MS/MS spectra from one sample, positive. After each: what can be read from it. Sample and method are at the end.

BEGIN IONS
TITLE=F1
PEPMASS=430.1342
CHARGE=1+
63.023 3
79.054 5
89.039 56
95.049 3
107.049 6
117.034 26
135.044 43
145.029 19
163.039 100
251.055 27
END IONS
Ion C18H24NO11+, likely [M+NH4]+ of C18H20O11; structure open. Elutes at 5.4 min. Energy setting: 60.
Annotated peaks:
m/z 79.054 C6H7+
m/z 89.039 C7H5+
m/z 107.049 C7H7O+
m/z 117.034 C8H5O+
m/z 135.044 C8H7O2+
m/z 145.029 C9H5O2+
m/z 163.039 C9H7O3+
m/z 251.055 C12H11O6+

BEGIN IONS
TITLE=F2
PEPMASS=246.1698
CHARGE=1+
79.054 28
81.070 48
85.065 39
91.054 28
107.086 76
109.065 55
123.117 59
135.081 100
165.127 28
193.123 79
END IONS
The ion is C12H24NO4+. Elutes at 5.5 min. Energy setting: 60.
Annotated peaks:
m/z 79.054 C6H7+
m/z 81.070 C6H9+
m/z 85.065 C5H9O+
m/z 91.054 C7H7+
m/z 107.086 C8H11+
m/z 109.065 C7H9O+
m/z 123.117 C9H15+
m/z 135.081 C9H11O+
m/z 165.127 C11H17O+
m/z 193.123 C12H17O2+

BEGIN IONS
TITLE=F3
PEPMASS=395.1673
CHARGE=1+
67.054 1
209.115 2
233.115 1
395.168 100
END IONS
The ion is C18H28NaO8+. Elutes at 5.6 min. Energy setting: 60.
Annotated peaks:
m/z 67.054 C5H7+
m/z 209.115 C10H18NaO3+
m/z 233.115 C12H18NaO3+
m/z 395.168 C18H28NaO8+ (precursor)

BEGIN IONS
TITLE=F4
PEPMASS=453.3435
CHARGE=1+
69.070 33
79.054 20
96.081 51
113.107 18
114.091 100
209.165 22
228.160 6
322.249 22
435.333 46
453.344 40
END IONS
Ion C24H45N4O4+, likely [M+H]+ of C24H44N4O4; structure open. Class: Lactams. Elutes at 5.3 min. Energy setting: 60.
Annotated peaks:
m/z 69.070 C5H9+
m/z 79.054 C6H7+
m/z 96.081 C6H10N+
m/z 113.107 C6H13N2+
m/z 114.091 C6H12NO+
m/z 209.165 C12H21N2O+
m/z 228.160 C12H22NO3+
m/z 322.249 C18H32N3O2+
m/z 435.333 C24H43N4O3+
m/z 453.344 C24H45N4O4+ (precursor)
Chance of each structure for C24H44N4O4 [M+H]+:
62% O=C1CCCCCNC(=O)CCCCCNC(=O)CCCCCNC(=O)CCCCCN1
38% not listed

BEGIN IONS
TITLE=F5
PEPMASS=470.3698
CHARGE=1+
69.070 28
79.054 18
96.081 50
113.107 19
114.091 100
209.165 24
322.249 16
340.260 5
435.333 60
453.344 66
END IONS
The ion is C24H48N5O4+. Elutes at 5.4 min. Energy setting: 60.
Annotated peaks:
m/z 69.070 C5H9+
m/z 79.054 C6H7+
m/z 96.081 C6H10N+
m/z 113.107 C6H13N2+
m/z 114.091 C6H12NO+
m/z 209.165 C12H21N2O+
m/z 322.249 C18H32N3O2+
m/z 340.260 C18H34N3O3+
m/z 435.333 C24H43N4O3+
m/z 453.344 C24H45N4O4+

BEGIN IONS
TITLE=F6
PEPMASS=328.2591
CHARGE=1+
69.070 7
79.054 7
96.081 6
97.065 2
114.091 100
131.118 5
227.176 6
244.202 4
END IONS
Ion C17H34N3O3+, likely [M+H]+ of C17H33N3O3; structure open. Class: Fatty Acyls. Elutes at 5.8 min. Energy setting: 60.
Annotated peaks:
m/z 69.070 C5H9+
m/z 79.054 C6H7+
m/z 96.081 C6H10N+
m/z 114.091 C6H12NO+
m/z 131.118 C6H15N2O+
m/z 227.176 C12H23N2O2+
m/z 244.202 C12H26N3O2+
Chance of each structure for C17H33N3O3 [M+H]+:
15% CCCCC(=O)NCCCCCC(=O)NCCCCCC(N)=O (in silico)
85% not listed

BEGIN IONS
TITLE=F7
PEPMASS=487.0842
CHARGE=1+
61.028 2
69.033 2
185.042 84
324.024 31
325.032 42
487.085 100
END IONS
The ion is C21H20NaO12+. Class: Flavonoids. Elutes at 5.5 min. Energy setting: 60.
Annotated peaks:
m/z 185.042 C6H10NaO5+
m/z 324.024 C15H9NaO7+•
m/z 325.032 C15H10NaO7+
m/z 487.085 C21H20NaO12+ (precursor)

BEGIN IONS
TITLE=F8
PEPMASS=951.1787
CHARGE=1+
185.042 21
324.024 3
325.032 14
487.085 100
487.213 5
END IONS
The ion is C42H40NaO24+. Class: Flavonoids. Elutes at 5.5 min. Energy setting: 60.
Annotated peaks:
m/z 185.042 C6H10NaO5+
m/z 325.032 C15H10NaO7+
m/z 487.085 C21H20NaO12+
m/z 487.213 C30H31O6+

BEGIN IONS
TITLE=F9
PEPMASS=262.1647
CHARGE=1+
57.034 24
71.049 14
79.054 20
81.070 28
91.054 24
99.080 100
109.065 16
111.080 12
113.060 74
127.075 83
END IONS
Ion C12H24NO5+, likely [M+NH4]+ of C12H20O5; structure open. Elutes at 5.3 min. Energy setting: 60.
Annotated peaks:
m/z 57.034 C3H5O+
m/z 71.049 C4H7O+
m/z 79.054 C6H7+
m/z 81.070 C6H9+
m/z 91.054 C7H7+
m/z 99.080 C6H11O+
m/z 109.065 C7H9O+
m/z 111.080 C7H11O+
m/z 113.060 C6H9O2+
m/z 127.075 C7H11O2+

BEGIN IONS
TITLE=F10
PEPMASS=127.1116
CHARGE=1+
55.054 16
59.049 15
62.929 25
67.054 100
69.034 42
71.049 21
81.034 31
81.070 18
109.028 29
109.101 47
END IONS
The ion is C8H15O+. Elutes at 5.7 min. Energy setting: 60.
Annotated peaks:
m/z 55.054 C4H7+
m/z 59.049 C3H7O+
m/z 67.054 C5H7+
m/z 69.034 C4H5O+
m/z 71.049 C4H7O+
m/z 81.070 C6H9+
m/z 109.101 C8H13+
Chance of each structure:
6% 5-hydroxyoctan-2-one, CCCC(O)CCC(C)=O as [M+H-H2O]+
4% 5-Octen-2-one, CCC=CCCC(C)=O as [M+H]+
90% not listed

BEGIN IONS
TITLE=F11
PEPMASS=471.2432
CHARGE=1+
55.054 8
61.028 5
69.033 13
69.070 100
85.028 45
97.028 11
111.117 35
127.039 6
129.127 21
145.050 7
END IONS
C20H38O12, [M+H]+, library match (level 2). SMILES CC(C)CCC(O)CCOC1OC(CO)C(O)C(O)C1OC1OC(CO)C(O)C(O)C1O No standard was run, so an isomer is possible. Elutes at 5.7 min. Energy setting: 60.
Annotated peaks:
m/z 55.054 C4H7+
m/z 61.028 C2H5O2+
m/z 69.033 C4H5O+
m/z 69.070 C5H9+
m/z 85.028 C4H5O2+
m/z 97.028 C5H5O2+
m/z 111.117 C8H15+
m/z 127.039 C6H7O3+
m/z 129.127 C8H17O+

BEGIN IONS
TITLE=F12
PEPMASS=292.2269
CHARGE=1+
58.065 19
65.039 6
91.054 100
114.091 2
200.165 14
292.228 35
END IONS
Ion C18H30NO2+, likely [M]+ of C18H30NO2; structure open. Class: Benzene and substituted derivatives. Elutes at 5.8 min. Energy setting: 60.
Annotated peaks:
m/z 58.065 C3H8N+
m/z 65.039 C5H5+
m/z 91.054 C7H7+
m/z 200.165 C11H22NO2+
m/z 292.228 C18H30NO2+ (precursor)
Chance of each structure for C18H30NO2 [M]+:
13% C[N+](C)(CCCCCCCCC(=O)O)Cc1ccccc1 (in silico)
87% not listed

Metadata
Instrument: Thermo Q Exactive Orbitrap
Run details: run type: pooled QC; method: positive mode, data-dependent top5 MS2; material: Plant; chromatography: Reversed phase; ACQUITY UPLC BEH C18 (100 x 2.1mm,1.7um)
Data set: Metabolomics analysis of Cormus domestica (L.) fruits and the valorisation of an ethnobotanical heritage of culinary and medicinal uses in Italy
